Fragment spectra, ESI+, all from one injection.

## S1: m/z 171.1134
50-100%:
171.1125 [C8H15N2O2+ precursor]
20-50%:
125.1071 [C7H13N2+]
5-20%:
96.0675 125.0703 [C6H9N2O+]
0-5%:
114.0918 [C6H12NO+] 126.0917 [C7H12NO+] 142.0857 [C7H12NO2+] 153.0661 153.1011 [C8H13N2O+] 154.0851 [C8H12NO2+]
Annotation: Composition C8H15N2O2+; not identified further. Class: Carboxylic acids and derivatives. (p = 1.00). tR 9.8 min.
Ranked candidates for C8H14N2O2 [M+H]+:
- O=C(O)C1CC2CCCNC2N1 8%
- O=C(O)C1CN2CCCC2CN1 3%
- other 89%

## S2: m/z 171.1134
50-100%:
96.0678 125.0706 [C6H9N2O+] 125.1071 [C7H13N2+]
20-50%:
171.1125 [C8H15N2O2+ precursor]
5-20%:
95.0604 [C5H7N2+] 97.0753 [C5H9N2+] 108.0806 [C7H10N+]
0-5%:
56.0487 84.0818 154.0856 [C8H12NO2+]
Annotation: C8H15N2O2+; most likely C8H14N2O2 as [M+H]+. No structure assigned. Class: Carboxylic acids and derivatives. (p = 0.98). tR 9.8 min.

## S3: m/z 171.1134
50-100%:
57.0570 95.0601 [C5H7N2+] 96.0684
20-50%:
42.0336 [C2H4N+] 68.0496 [C4H6N+] 81.0447 [C4H5N2+]
5-20%:
41.0386 [C3H5+] 54.0340 [C3H4N+] 58.0643 [C3H8N+] 97.0756 [C5H9N2+]
Annotation: Composition C8H15N2O2+; not identified further. (p = 0.99). tR 9.8 min.

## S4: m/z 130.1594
50-100%:
41.0382 [C3H5+]
5-20%:
43.0162 43.0530 44.0488 [C2H6N+] 45.0331 51.0227 58.0644 [C3H8N+] 70.0628 77.0392
0-5%:
57.0695 [C4H9+]
Annotation: Composition C8H20N+; not identified further. Class: Organonitrogen compounds. (p = 1.00). tR 9.8 min.

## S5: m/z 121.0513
50-100%:
121.0508 [C5H5N4+ precursor]
20-50%:
94.0398 [C4H4N3+]
5-20%:
67.0289 [C3H3N2+]
0-5%:
43.0287 52.0181 [C3H2N+]
Annotation: Putatively Purine (C5H4N4, [M+H]+): c1ncc2nc[nH]c2n1. Class: Organoheterocyclic compounds / Imidazopyrimidines. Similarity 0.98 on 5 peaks. tR 9.8 min.

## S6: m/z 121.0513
50-100%:
67.0288 [C3H3N2+]
20-50%:
40.0178 [C2H2N+] 52.0179 [C3H2N+] 94.0399 [C4H4N3+]
0-5%:
43.0287 77.0138 121.0505 [C5H5N4+ precursor]
Annotation: Level 2: Purine | C5H4N4 | [M+H]+ | c1ncc2nc[nH]c2n1. (Imidazopyrimidines). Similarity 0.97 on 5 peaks. tR 9.8 min.

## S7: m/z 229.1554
50-100%:
70.0648 [C4H8N+]
5-20%:
58.0648 [C3H8N+] 60.0803 [C3H10N+] 96.0803 [C6H10N+] 114.0547 [C5H8NO2+] 142.0861 [C7H12NO2+]
0-5%:
43.0536 55.0176 [C3H3O+] 59.0727 68.0492 [C4H6N+]
Annotation: Composition C11H21N2O3+; not identified further. Class: Carboxylic acids and derivatives. (p = 0.99). tR 9.9 min.
Ranked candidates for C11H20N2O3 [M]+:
- Tmap, CC(C(=O)N1CCCC1C(=O)[O-])[N+](C)(C)C 30%
- other 70%

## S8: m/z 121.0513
50-100%:
67.0288 [C3H3N2+]
20-50%:
40.0177 [C2H2N+] 52.0178 [C3H2N+] 94.0398 [C4H4N3+]
5-20%:
43.0290 121.0509 [C5H5N4+ precursor]
0-5%:
77.0129
Annotation: Purine, C5H4N4, [M+H]+, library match (level 2). SMILES c1ncnc2[nH]cnc12. (Organoheterocyclic compounds / Imidazopyrimidines). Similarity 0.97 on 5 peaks. tR 9.9 min.

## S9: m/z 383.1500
50-100%:
299.1062 [C13H19N2O4S+] 347.1274 [C14H23N2O6S+]
20-50%:
104.0523 [C4H10NS+] 182.0633 [C9H12NOS+] 212.0741 216.0862 [C9H14NO5+] 329.1163 [C14H21N2O5S+]
5-20%:
168.0652 [C8H10NO3+] 221.0952 [C8H17N2O3S+] 230.0843 [C10H16NO3S+]
Annotation: C14H27N2O8S+; most likely C14H26N2O8S as [M+H]+. No structure assigned. Class: Carboxylic acids and derivatives. (p = 0.97). tR 10.1 min.
Ranked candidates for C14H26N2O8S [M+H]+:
- CSCCC(NCC(=O)C(O)C(O)C(O)CO)C(=O)NC(C)C(=O)O (in silico) 9%
- CSCCC(NC(=O)C(C)NCC(=O)C(O)C(O)C(O)CO)C(=O)O (in silico) 3%
- other 88%

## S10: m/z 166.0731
50-100%:
42.0337 [C2H4N+] 43.0287 53.0130 [C2HN2+] 55.0285 [C2H3N2+] 67.0288 [C3H3N2+] 69.0440 [C3H5N2+]
20-50%:
79.0288 [C4H3N2+] 80.0236 [C3H2N3+] 94.0392 [C4H4N3+] 135.0309
Annotation: Level 3: related to the [M+H]+ ion of 1-Methylxanthine, Cn1c(=O)[nH]c2[nH]cnc2c1=O, with +HN -O (-0.9840 Da). That gives C6H7N5O ([M+H]+). The formula is firmer than the structure. tR 10.1 min.

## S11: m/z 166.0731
50-100%:
42.0334 [C2H4N+] 55.0288 [C2H3N2+] 67.0291 [C3H3N2+]
20-50%:
43.0285 53.0131 [C2HN2+] 69.0443 [C3H5N2+] 79.0288 [C4H3N2+] 80.0240 [C3H2N3+] 94.0394 [C4H4N3+]
5-20%:
93.0086 [C4HN2O+]
Annotation: C6H8N5O+; most likely C6H7N5O as [M+H]+. No structure assigned. Class: Imidazopyrimidines. (p = 0.99). tR 10.1 min.
Ranked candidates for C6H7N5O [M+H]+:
- 7-MeG, Cn1cnc2nc(N)nc(O)c21 27%
- 9-Methylguanine, Cn1cnc2c(O)nc(N)nc21 22%
- other 51%

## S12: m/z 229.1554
50-100%:
70.0648 [C4H8N+]
5-20%:
55.0176 [C3H3O+] 58.0647 [C3H8N+] 60.0804 [C3H10N+] 96.0803 [C6H10N+] 142.0861 [C7H12NO2+]
0-5%:
43.0539 59.0726 68.0492 [C4H6N+] 114.0548 [C5H8NO2+]
Annotation: Composition C11H21N2O3+; not identified further. Class: Carboxylic acids and derivatives. (p = 0.99). tR 10.3 min.
Ranked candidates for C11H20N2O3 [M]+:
- Tmap, CC(C(=O)N1CCCC1C(=O)[O-])[N+](C)(C)C 30%
- other 70%

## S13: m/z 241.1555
50-100%:
58.0647 [C3H8N+]
20-50%:
84.0803 [C5H10N+]
5-20%:
70.0648 [C4H8N+]
0-5%:
42.0333 98.0961
Annotation: Composition C12H21N2O3+; not identified further. Class: Carboxylic acids and derivatives. (p = 1.00). tR 10.4 min.
Ranked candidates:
- N,N-dimethyl-prolyl-proline, C[N+]1(C)CCCC1C(=O)N1CCCC1C(=O)O as [M]+ 30%
- CN(C)CCC=CC(=O)N1CCCC1C(=O)O as [M+H]+ (in silico) 3%
- other 67%

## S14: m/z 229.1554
50-100%:
70.0650 [C4H8N+]
5-20%:
55.0176 [C3H3O+] 58.0648 [C3H8N+] 59.0725 60.0806 [C3H10N+] 68.0491 [C4H6N+] 96.0806 [C6H10N+] 142.0858 [C7H12NO2+]
0-5%:
43.0536 114.0550 [C5H8NO2+]
Annotation: Composition C11H21N2O3+; not identified further. Class: Carboxylic acids and derivatives. (p = 0.99). tR 10.4 min.
Ranked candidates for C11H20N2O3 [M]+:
- Tmap, CC(C(=O)N1CCCC1C(=O)[O-])[N+](C)(C)C 30%
- other 70%

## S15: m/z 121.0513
50-100%:
67.0291 [C3H3N2+]
20-50%:
40.0179 [C2H2N+] 52.0178 [C3H2N+] 94.0398 [C4H4N3+]
5-20%:
77.0134
0-5%:
43.0285 121.0513 [C5H5N4+ precursor]
Annotation: [M+H]+, C5H4N4, c1ncc2nc[nH]c2n1, Purine [level 2]. Class: Imidazopyrimidines. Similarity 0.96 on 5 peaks. tR 10.4 min.

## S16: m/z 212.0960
50-100%:
212.0949 [C7H18NO4S+ precursor]
20-50%:
72.0804 [C4H10N+] 90.0913 [C4H12NO+] 123.0108 [C3H7O3S+]
5-20%:
41.0382 [C3H5+] 46.0649 [C2H8N+] 58.0649 [C3H8N+] 59.0489 [C3H7O+] 168.0686 [C5H14NO3S+] 184.0966
Annotation: Composition C7H18NO4S+; not identified further. Class: Organic sulfonic acids and derivatives. (p = 1.00). tR 10.5 min.
Ranked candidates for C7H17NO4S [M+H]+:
- C[N+](C)(CCO)CCCS(=O)(=O)[O-] 30%
- other 70%

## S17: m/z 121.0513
50-100%:
67.0289 [C3H3N2+]
20-50%:
40.0177 [C2H2N+] 94.0396 [C4H4N3+]
5-20%:
52.0177 [C3H2N+] 121.0507 [C5H5N4+ precursor]
0-5%:
43.0288 77.0125
Annotation: Putatively Purine (C5H4N4, [M+H]+): c1ncc2nc[nH]c2n1. Class: Imidazopyrimidines. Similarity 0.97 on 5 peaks. tR 10.6 min.

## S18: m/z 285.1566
50-100%:
285.1556 [C12H21N4O4+ precursor]
5-20%:
180.1127 [C9H14N3O+] 239.1496 [C11H19N4O2+] 243.1448 [C10H19N4O3+] 267.1438 [C12H19N4O3+]
0-5%:
59.0615 114.0653 [C4H8N3O+] 142.0876 197.1398 [C9H17N4O+] 267.1074
Annotation: C12H21N4O4+; most likely C12H20N4O4 as [M+H]+. No structure assigned. Class: Carboxylic acids and derivatives. (p = 0.92). tR 10.6 min.

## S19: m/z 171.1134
50-100%:
171.1127 [C8H15N2O2+ precursor]
20-50%:
125.1072 [C7H13N2+]
0-5%:
56.0494 [C3H6N+] 114.0912 [C6H12NO+] 125.0712 [C6H9N2O+] 126.0922 142.0861 [C7H12NO2+] 143.1183 [C7H15N2O+] 153.1022 [C8H13N2O+] 154.0865 [C8H12NO2+]
Annotation: Composition C8H15N2O2+; not identified further. Class: Carboxylic acids and derivatives. (p = 1.00). tR 10.7 min.
Ranked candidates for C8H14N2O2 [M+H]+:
- O=C(O)C1CC2CCCNC2N1 8%
- O=C(O)C1CN2CCCC2CN1 3%
- other 89%

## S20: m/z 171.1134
50-100%:
125.1072 [C7H13N2+]
20-50%:
171.1125 [C8H15N2O2+ precursor]
5-20%:
96.0681 108.0806 [C7H10N+] 154.0860 [C8H12NO2+]
0-5%:
57.0570 58.0641 84.0807 [C5H10N+] 125.0701 [C6H9N2O+] 126.0917
Annotation: C8H15N2O2+; most likely C8H14N2O2 as [M+H]+. No structure assigned. Class: Carboxylic acids and derivatives. (p = 0.89). tR 10.7 min.

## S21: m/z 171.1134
50-100%:
42.0336 [C2H4N+] 57.0569
20-50%:
41.0382 [C3H5+] 58.0641 [C3H8N+] 68.0492 [C4H6N+] 84.0802 [C5H10N+] 95.0602 [C5H7N2+] 108.0805 [C7H10N+]
5-20%:
56.0488 [C3H6N+] 96.0684
Annotation: Composition C8H15N2O2+; not identified further. (p = 0.99). tR 10.7 min.

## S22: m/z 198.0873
50-100%:
110.0713 [C5H8N3+] 152.0817 [C7H10N3O+] 156.0768 [C6H10N3O2+] 198.0843
20-50%:
162.0539
5-20%:
123.0553 134.0606 180.0750
0-5%:
95.0605 [C5H7N2+] 136.0859
Annotation: Tentative: N-Acetylhistidine (C8H11N3O3, [M+H]+), n1c[nH]c(CC(NC(C)=O)C(=O)O)c1, or a close isomer. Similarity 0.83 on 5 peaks. tR 10.7 min.

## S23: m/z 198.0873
50-100%:
83.0602 [C4H7N2+] 93.0448 [C5H5N2+] 110.0705 [C5H8N3+]
20-50%:
43.0167 56.0491 [C3H6N+] 70.0647 77.0383 79.0544 81.0442 [C4H5N2+] 95.0608 [C5H7N2+]
Annotation: Formula C8H11N3O3, ion [M+H]+. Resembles N-Acetylhistidine (CC(=O)NC(Cc1cnc[nH]1)C(=O)O) but not peak for peak; possibly an isomer. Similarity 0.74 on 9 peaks. tR 10.8 min.

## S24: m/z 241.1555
50-100%:
58.0648 [C3H8N+]
20-50%:
84.0805 [C5H10N+]
5-20%:
70.0653 [C4H8N+]
0-5%:
42.0338 [C2H4N+] 55.0547 72.0814 98.0965
Annotation: Composition C12H21N2O3+; not identified further. Class: Carboxylic acids and derivatives. (p = 1.00). tR 10.8 min.
Ranked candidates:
- N,N-dimethyl-prolyl-proline, C[N+]1(C)CCCC1C(=O)N1CCCC1C(=O)O as [M]+ 30%
- CN(C)CCC=CC(=O)N1CCCC1C(=O)O as [M+H]+ (in silico) 3%
- other 67%

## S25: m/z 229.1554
50-100%:
70.0651 [C4H8N+]
5-20%:
55.0176 [C3H3O+] 58.0648 [C3H8N+] 59.0727 60.0805 [C3H10N+] 96.0805 [C6H10N+] 142.0861 [C7H12NO2+]
0-5%:
43.0540 68.0493 [C4H6N+] 114.0550
Annotation: Composition C11H21N2O3+; not identified further. Class: Carboxylic acids and derivatives. (p = 0.99). tR 10.9 min.
Ranked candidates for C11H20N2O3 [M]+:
- Tmap, CC(C(=O)N1CCCC1C(=O)[O-])[N+](C)(C)C 30%
- other 70%

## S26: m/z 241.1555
50-100%:
58.0648 [C3H8N+]
20-50%:
84.0804 [C5H10N+]
5-20%:
70.0647 [C4H8N+]
0-5%:
42.0329 [C2H4N+] 43.0529 72.0801 98.0959 196.0971
Annotation: Composition C12H21N2O3+; not identified further. Class: Carboxylic acids and derivatives. (p = 1.00). tR 10.9 min.
Ranked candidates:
- N,N-dimethyl-prolyl-proline, C[N+]1(C)CCCC1C(=O)N1CCCC1C(=O)O as [M]+ 30%
- CN(C)CCC=CC(=O)N1CCCC1C(=O)O as [M+H]+ (in silico) 3%
- other 67%

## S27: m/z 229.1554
50-100%:
70.0650 [C4H8N+]
5-20%:
58.0648 [C3H8N+] 60.0806 [C3H10N+] 96.0805 [C6H10N+] 114.0548 [C5H8NO2+] 142.0862 [C7H12NO2+]
0-5%:
43.0539 55.0175 [C3H3O+] 59.0727 68.0495 [C4H6N+]
Annotation: Composition C11H21N2O3+; not identified further. Class: Carboxylic acids and derivatives. (p = 0.99). tR 10.9 min.
Ranked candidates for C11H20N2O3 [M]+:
- Tmap, CC(C(=O)N1CCCC1C(=O)[O-])[N+](C)(C)C 30%
- other 70%

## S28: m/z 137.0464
50-100%:
55.0288 [C2H3N2+]
20-50%:
65.0133 [C3HN2+]
5-20%:
40.0176 [C2H2N+] 67.0287 [C3H3N2+] 82.0396 [C3H4N3+] 92.0242 [C4H2N3+] 94.0398 [C4H4N3+] 110.0350 [C4H4N3O+] 119.0349 [C5H3N4+]
0-5%:
93.0086
Annotation: Hypoxanthine, C5H4N4O, [M+H]+, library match (level 2). SMILES O=c1[nH]cnc2[nH]cnc12. Class: Organoheterocyclic compounds > Imidazopyrimidines. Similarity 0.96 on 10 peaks. tR 10.9 min.

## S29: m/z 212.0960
50-100%:
212.0953 [C7H18NO4S+ precursor]
20-50%:
72.0806 [C4H10N+] 90.0912 [C4H12NO+] 123.0109 [C3H7O3S+]
5-20%:
41.0382 [C3H5+] 58.0648 [C3H8N+] 59.0488 [C3H7O+] 168.0691 [C5H14NO3S+] 184.0974
0-5%:
45.0331 [C2H5O+]
Annotation: Composition C7H18NO4S+; not identified further. Class: Organic sulfonic acids and derivatives. (p = 1.00). tR 11.0 min.
Ranked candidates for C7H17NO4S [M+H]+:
- C[N+](C)(CCO)CCCS(=O)(=O)[O-] 30%
- other 70%

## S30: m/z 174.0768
50-100%:
68.0495 [C4H6N+] 174.0761 [C7H12NO4+ precursor]
20-50%:
114.0549 [C5H8NO2+]
5-20%:
128.0705 [C6H10NO2+] 132.0652 [C5H10NO3+]
0-5%:
86.0596 [C4H8NO+] 146.0808
Annotation: Composition C7H12NO4+; not identified further. (p = 1.00). tR 11.0 min.

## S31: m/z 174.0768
50-100%:
68.0494 [C4H6N+] 174.0760 [C7H12NO4+ precursor]
20-50%:
114.0547 [C5H8NO2+]
5-20%:
128.0703 [C6H10NO2+] 132.0655 [C5H10NO3+]
0-5%:
86.0598
Annotation: Composition C7H12NO4+; not identified further. Class: Carboxylic acids and derivatives. (p = 1.00). tR 11.1 min.

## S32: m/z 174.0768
50-100%:
41.0382 [C3H5+] 68.0493 [C4H6N+]
5-20%:
43.0174 [C2H3O+] 86.0595 [C4H8NO+]
0-5%:
58.0649
Annotation: Composition C7H12NO4+; not identified further. Class: Carboxylic acids and derivatives. (p = 1.00). tR 11.1 min.

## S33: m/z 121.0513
50-100%:
67.0288 [C3H3N2+]
20-50%:
40.0176 [C2H2N+] 52.0177 [C3H2N+] 94.0395 [C4H4N3+]
5-20%:
121.0507 [C5H5N4+ precursor]
0-5%:
43.0286 77.0135
Annotation: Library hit: Purine; C5H4N4; [M+H]+; c1ncc2nc[nH]c2n1. (Organoheterocyclic compounds / Imidazopyrimidines). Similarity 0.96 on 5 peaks. tR 11.1 min.

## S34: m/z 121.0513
50-100%:
67.0287 [C3H3N2+]
20-50%:
40.0176 [C2H2N+] 94.0399 [C4H4N3+]
5-20%:
52.0177 [C3H2N+]
0-5%:
43.0286 66.0212 77.0128 121.0510 [C5H5N4+ precursor]
Annotation: Neutral formula C5H4N4 ([M+H]+); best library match Purine, SMILES c1ncc2nc[nH]c2n1. Class: Organoheterocyclic compounds > Imidazopyrimidines. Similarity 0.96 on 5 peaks. tR 11.1 min.

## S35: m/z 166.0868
50-100%:
77.0384 [C6H5+ phenyl] 103.0540 [C8H7+]
20-50%:
91.0539 [C7H7+ benzyl/tropylium]
5-20%:
42.0335 [C2H4N+] 51.0230 [C4H3+] 79.0540 [C6H7+ from *c1ccccc1] 93.0692 [C7H9+ from *Cc1ccccc1] 120.0805 [C8H10N+ phenylalanine immonium]
0-5%:
65.0389 [C5H5+] 102.0453
Annotation: Phenylalanine, C9H11NO2, [M+H]+, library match (level 2). SMILES NC(Cc1ccccc1)C(=O)O. tR 11.2 min.

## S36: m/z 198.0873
50-100%:
83.0600 [C4H7N2+ from *Cc1cnc[nH]1] 110.0709 [C5H8N3+ histidine immonium]
20-50%:
56.0489 [C3H6N+] 81.0445 [C4H5N2+ from *Cc1cnc[nH]1] 93.0444 [C5H5N2+]
5-20%:
43.0175 [C2H3O+] 68.0491 [C4H6N+] 70.0644 82.0524 95.0600 [C5H7N2+]
Annotation: N-Acetylhistidine, C8H11N3O3, [M+H]+, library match (level 2). SMILES CC(=O)NC(Cc1cnc[nH]1)C(=O)O. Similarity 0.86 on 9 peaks. tR 11.2 min.

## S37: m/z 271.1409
50-100%:
166.0975 [C8H12N3O+]
20-50%:
70.0648 [C4H8N+] 112.0753 [C6H10NO+] 114.0661 [C4H8N3O+] 116.0704 [C5H10NO2+] 229.1294 [C9H17N4O3+] 271.1405 [C11H19N4O4+ precursor]
5-20%:
44.0491 [C2H6N+] 158.0811 [C7H12NO3+] 168.1130 [C8H14N3O+]
Annotation: C11H19N4O4+; most likely C11H18N4O4 as [M+H]+. No structure assigned. Class: Carboxylic acids and derivatives. (p = 0.99). tR 11.3 min.
Ranked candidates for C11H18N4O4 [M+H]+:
- CC(=O)NC(CCCN=C1NC(=O)C(C)N1)C(=O)O (in silico) 20%
- other 80%

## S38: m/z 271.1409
50-100%:
70.0649 [C4H8N+]
20-50%:
44.0490 [C2H6N+]
5-20%:
43.0175 [C2H3O+] 71.0487 [C4H7O+] 72.0801 [C4H10N+] 97.0757 [C5H9N2+]
0-5%:
69.0445 [C3H5N2+] 74.0236 [C2H4NO2+] 116.0712 [C5H10NO2+] 166.0983
Annotation: C11H19N4O4+; most likely C11H18N4O4 as [M+H]+. No structure assigned. Class: Carboxylic acids and derivatives. (p = 0.97). tR 11.3 min.
Ranked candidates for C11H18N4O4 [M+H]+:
- CC(=O)NC(CCCN=C1NC(=O)C(C)N1)C(=O)O (in silico) 22%
- other 78%

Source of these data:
Organism: Mus musculus
MS platform: Agilent 6545 series quadrupole
Run details: mouse group: B; strain: C57BL/6; material: feces; time: day 14
Title: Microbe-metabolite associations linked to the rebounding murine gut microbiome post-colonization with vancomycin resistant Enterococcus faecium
